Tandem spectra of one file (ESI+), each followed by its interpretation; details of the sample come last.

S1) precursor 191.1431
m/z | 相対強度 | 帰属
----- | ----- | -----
81.070 | 1.000 | C6H9+ (C7H10O lost)
91.055 | 0.986 | C7H7+ (C6H12O lost)
67.055 | 0.830 | C5H7+ (C8H12O lost)
95.086 | 0.819 | C7H11+ (C6H8O lost)
79.055 | 0.739 | C6H7+ (C7H12O lost)
93.070 | 0.734 | C7H9+ (C6H10O lost)
105.070 | 0.734 | C8H9+ (C5H10O lost)
191.143 | 0.651 | C13H19O+ precursor
119.086 | 0.581 | C9H11+ (C4H8O lost)
131.086 | 0.522 | C10H11+ (C3H8O lost)
121.101 | 0.516 | C9H13+ (C4H6O lost)
107.086 | 0.470 | C8H11+ (C5H8O lost)
133.101 | 0.448 | C10H13+ (C3H6O lost)
145.101 | 0.422 | C11H13+ (C2H6O lost)
109.065 | 0.416 | C7H9O+ (C6H10 lost)
117.070 | 0.392 | C9H9+ (C4H10O lost)
109.101 | 0.381 | C8H13+ (C5H6O lost)
135.117 | 0.377 | C10H15+ (C3H4O lost)
95.050 | 0.365 | C6H7O+ (C7H12 lost)
107.049 | 0.320 | C7H7O+ (C6H12 lost)
147.117 | 0.319 | C11H15+ (C2H4O lost)
69.071 | 0.297 | C5H9+ (C8H10O lost)
55.055 | 0.284 | C4H7+ (C9H12O lost)
173.132 | 0.260 | C13H17+ (H2O lost)
189.163 | 0.242 | 
81.034 | 0.234 | C5H5O+ (C8H14 lost)
133.065 | 0.212 | C9H9O+ (C4H10 lost)
135.080 | 0.208 | C9H11O+ (C4H8 lost)
83.050 | 0.184 | C5H7O+ (C8H12 lost)
147.080 | 0.174 | C10H11O+ (C3H8 lost)
175.148 | 0.166 | 
129.070 | 0.164 | C10H9+ (C3H10O lost)
57.034 | 0.159 | C3H5O+ (C10H14 lost)
149.132 | 0.131 | C11H17+ (C2H2O lost)
121.065 | 0.127 | C8H9O+ (C5H10 lost)
57.071 | 0.121 | C4H9+ (C9H10O lost)
Identity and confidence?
Ion formula C13H19O+; adduct and structure open. Estimated probability 1.00. Retention 11 s.

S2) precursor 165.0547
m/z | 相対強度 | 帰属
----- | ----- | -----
123.044 | 1.000 | C7H7O2+ (C2H2O lost)
95.049 | 0.491 | C6H7O+ (C3H2O2 lost)
163.116 | 0.459 | 
119.049 | 0.406 | C8H7O+ (CH2O2 lost)
74.024 | 0.210 | 
147.044 | 0.183 | C9H7O2+ (H2O lost)
91.055 | 0.125 | C7H7+ (C2H2O3 lost)
84.960 | 0.116 | 
104.043 | 0.100 | 
60.081 | 0.100 | 
124.047 | 0.090 | 
103.039 | 0.072 | 
120.081 | 0.064 | 
56.050 | 0.060 | 
61.085 | 0.057 | 
85.029 | 0.054 | C4H5O2+ (C5H4O lost)
102.055 | 0.052 | 
93.070 | 0.052 | C7H9+ (C2O3 lost)
165.054 | 0.052 | C9H9O3+ precursor
86.032 | 0.050 | 
75.027 | 0.045 | 
103.095 | 0.039 | 
103.054 | 0.037 | 
121.065 | 0.034 | 
What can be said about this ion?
Ion formula C9H9O3+; adduct and structure open. Estimated probability 0.99. Retention 18 s.

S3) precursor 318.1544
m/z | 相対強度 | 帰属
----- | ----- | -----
300.144 | 1.000 | C14H22NO6+ (H2O lost)
85.029 | 0.812 | C4H5O2+
111.044 | 0.380 | C6H7O2+
137.046 | 0.379 | C4H9O5+ (C10H15NO2 lost)
83.050 | 0.222 | C5H7O+
60.081 | 0.183 | C3H10N+
301.147 | 0.163 | 
169.986 | 0.145 | 
86.097 | 0.118 | C5H12N+
182.081 | 0.113 | C9H12NO3+ (C5H12O4 lost)
318.154 | 0.104 | C14H24NO7+ precursor
277.918 | 0.101 | 
136.076 | 0.098 | C8H10NO+ (C6H14O6 lost)
136.931 | 0.062 | 
144.102 | 0.059 | C7H14NO2+ (C7H10O5 lost)
84.081 | 0.056 | C5H10N+
165.055 | 0.055 | C9H9O3+ (C5H15NO4 lost)
197.952 | 0.055 | 
132.102 | 0.055 | C6H14NO2+ (C8H10O5 lost)
103.039 | 0.052 | C4H7O3+
154.941 | 0.051 | 
139.039 | 0.049 | C7H7O3+ (C7H17NO4 lost)
241.070 | 0.046 | C11H13O6+ (C3H11NO lost)
84.045 | 0.041 | C4H6NO+
86.032 | 0.032 | 
55.055 | 0.031 | 
123.044 | 0.031 | 
236.941 | 0.031 | 
172.952 | 0.030 | 
What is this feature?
Tentative composition C14H24NO7+. Estimated probability 0.69. Retention 20 s.

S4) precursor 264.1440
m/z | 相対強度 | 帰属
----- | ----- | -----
85.029 | 1.000 | C4H5O2+ (C7H17NO4 lost)
262.165 | 0.413 | 
246.133 | 0.275 | C11H20NO5+ (H2O lost)
200.128 | 0.268 | C10H18NO3+ (CH2O2 + H2O lost)
132.077 | 0.226 | 
122.071 | 0.201 | 
228.123 | 0.171 | C11H18NO4+ (2 H2O lost)
86.097 | 0.101 | C5H12N+ (C6H10O6 lost)
86.032 | 0.090 | 
59.050 | 0.088 | C3H7O+
145.049 | 0.084 | C6H9O4+ (C5H13NO2 lost)
60.082 | 0.082 | C3H10N+
182.118 | 0.076 | C10H16NO2+ (CH6O4 lost)
90.055 | 0.071 | C3H8NO2+ (C8H14O4 lost)
206.023 | 0.070 | 
87.032 | 0.068 | 
218.139 | 0.063 | C10H20NO4+ (CH2O2 lost)
131.058 | 0.061 | 
144.048 | 0.056 | 
69.071 | 0.044 | C5H9+ (C6H13NO6 lost)
164.931 | 0.042 | 
67.055 | 0.037 | 
144.102 | 0.035 | 
247.137 | 0.033 | 
81.071 | 0.031 | 
88.040 | 0.031 | 
210.948 | 0.031 | 
95.086 | 0.030 | 
98.097 | 0.030 | 
What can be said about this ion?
Lipid: CAR 4:0;O2 (C11H21NO6, [M+H]+). Only the carbons, unsaturation and extra oxygens of the chain are known. Retention 22 s.

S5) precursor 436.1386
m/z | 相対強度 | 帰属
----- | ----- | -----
76.022 | 1.000 | C2H6NS+
179.048 | 0.850 | C5H11N2O3S+
162.022 | 0.836 | C5H8NO3S+
83.050 | 0.808 | C5H7O+
271.073 | 0.636 | 
111.044 | 0.491 | C6H7O2+
84.045 | 0.476 | C4H6NO+
116.017 | 0.474 | C4H6NOS+
418.126 | 0.441 | 
112.051 | 0.371 | C4H6N3O+
289.085 | 0.353 | 
343.096 | 0.290 | C14H19N2O6S+ (C2H7NO3 lost)
130.050 | 0.271 | C5H8NO3+
168.048 | 0.242 | C8H10NOS+
308.091 | 0.236 | C10H18N3O6S+ (C6H8O3 lost)
81.034 | 0.230 | C5H5O+
104.107 | 0.230 | C5H14NO+
55.055 | 0.223 | C4H7+
70.066 | 0.214 | C4H8N+
144.011 | 0.212 | C5H6NO2S+
169.985 | 0.191 | 
136.062 | 0.162 | 
126.022 | 0.115 | C2H8NO3S+
137.046 | 0.110 | C4H9O5+
181.979 | 0.108 | 
400.115 | 0.098 | 
108.044 | 0.096 | C6H6NO+
233.059 | 0.092 | C8H13N2O4S+
356.041 | 0.088 | 
84.081 | 0.087 | C5H10N+
86.097 | 0.081 | C5H12N+
419.129 | 0.078 | 
129.066 | 0.075 | C5H9N2O2+
185.959 | 0.071 | 
98.985 | 0.071 | 
154.942 | 0.069 | 
What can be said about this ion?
C16H26N3O9S+; most likely C16H25N3O9S as [M+H]+. No structure assigned. Class: Carboxylic acids and derivatives. Estimated probability 0.90. Retention 26 s.

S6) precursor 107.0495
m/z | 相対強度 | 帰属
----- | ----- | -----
79.055 | 1.000 | C6H7+ (CO lost)
60.045 | 0.427 | 
105.111 | 0.358 | 
107.049 | 0.225 | C7H7O+ precursor
105.070 | 0.151 | 
67.055 | 0.135 | 
105.045 | 0.108 | 
91.055 | 0.097 | 
53.039 | 0.094 | C4H5+ (C3H2O lost)
80.050 | 0.081 | 
81.070 | 0.077 | 
80.058 | 0.068 | 
61.085 | 0.060 | 
88.040 | 0.059 | 
95.049 | 0.058 | 
81.034 | 0.054 | C5H5O+ (C2H2 lost)
75.010 | 0.051 | 
56.966 | 0.049 | 
84.015 | 0.036 | 
60.082 | 0.031 | 
What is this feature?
Ion formula C7H7O+; adduct and structure open. May be an in-source fragment. Estimated probability 0.93. Retention 29 s.

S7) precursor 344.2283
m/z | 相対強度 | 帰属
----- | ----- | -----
89.060 | 1.000 | C4H9O2+
327.201 | 0.586 | 
133.086 | 0.551 | C6H13O3+
70.066 | 0.289 | 
86.097 | 0.272 | 
84.081 | 0.222 | 
177.112 | 0.156 | C8H17O4+ (C6H17NO4 lost)
72.081 | 0.148 | 
328.204 | 0.098 | 
129.102 | 0.082 | 
110.071 | 0.079 | 
84.045 | 0.077 | 
104.107 | 0.072 | 
137.046 | 0.072 | C4H9O5+
87.044 | 0.054 | C4H7O2+
79.055 | 0.053 | C6H7+
134.089 | 0.050 | 
91.055 | 0.049 | C7H7+
55.055 | 0.047 | C4H7+
239.148 | 0.046 | 
81.034 | 0.044 | C5H5O+
120.081 | 0.043 | 
184.073 | 0.042 | 
90.064 | 0.041 | 
136.075 | 0.041 | 
69.071 | 0.039 | 
136.062 | 0.039 | 
56.050 | 0.038 | 
81.070 | 0.037 | 
116.071 | 0.036 | 
88.040 | 0.030 | 
Which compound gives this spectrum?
Ion formula C14H34NO8+; adduct and structure open. Estimated probability 1.00. Retention 127 s.

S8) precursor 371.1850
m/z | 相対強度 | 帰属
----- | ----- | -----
91.055 | 1.000 | C7H7+
79.055 | 0.914 | C6H7+
81.070 | 0.838 | C6H9+
105.070 | 0.828 | C8H9+
67.055 | 0.724 | C5H7+
93.070 | 0.706 | C7H9+
109.065 | 0.611 | C7H9O+
131.086 | 0.570 | C10H11+
117.070 | 0.521 | C9H9+
107.049 | 0.511 | C7H7O+
129.070 | 0.493 | C10H9+
119.086 | 0.487 | C9H11+
95.049 | 0.425 | C6H7O+
55.055 | 0.423 | C4H7+
137.046 | 0.417 | C4H9O5+
95.086 | 0.404 | C7H11+
133.065 | 0.344 | C9H9O+
143.086 | 0.338 | C11H11+
83.050 | 0.327 | C5H7O+
71.050 | 0.323 | C4H7O+
57.034 | 0.316 | C3H5O+
107.086 | 0.311 | C8H11+
69.071 | 0.297 | C5H9+
355.190 | 0.294 | 
55.019 | 0.292 | C3H3O+
147.080 | 0.279 | C10H11O+
121.065 | 0.264 | C8H9O+
155.085 | 0.260 | C12H11+
145.101 | 0.258 | C11H13+
81.034 | 0.256 | C5H5O+
111.044 | 0.255 | C6H7O2+
85.029 | 0.253 | C4H5O2+
159.080 | 0.250 | C11H11O+
145.065 | 0.249 | C10H9O+
133.101 | 0.244 | C10H13+
135.081 | 0.244 | C9H11O+
Annotation?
Ion formula C22H27O5+; adduct and structure open. This ion alone may not settle the call. Estimated probability 0.95. Retention 149 s.

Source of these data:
Mass spectrometer: Q Exactive
Sample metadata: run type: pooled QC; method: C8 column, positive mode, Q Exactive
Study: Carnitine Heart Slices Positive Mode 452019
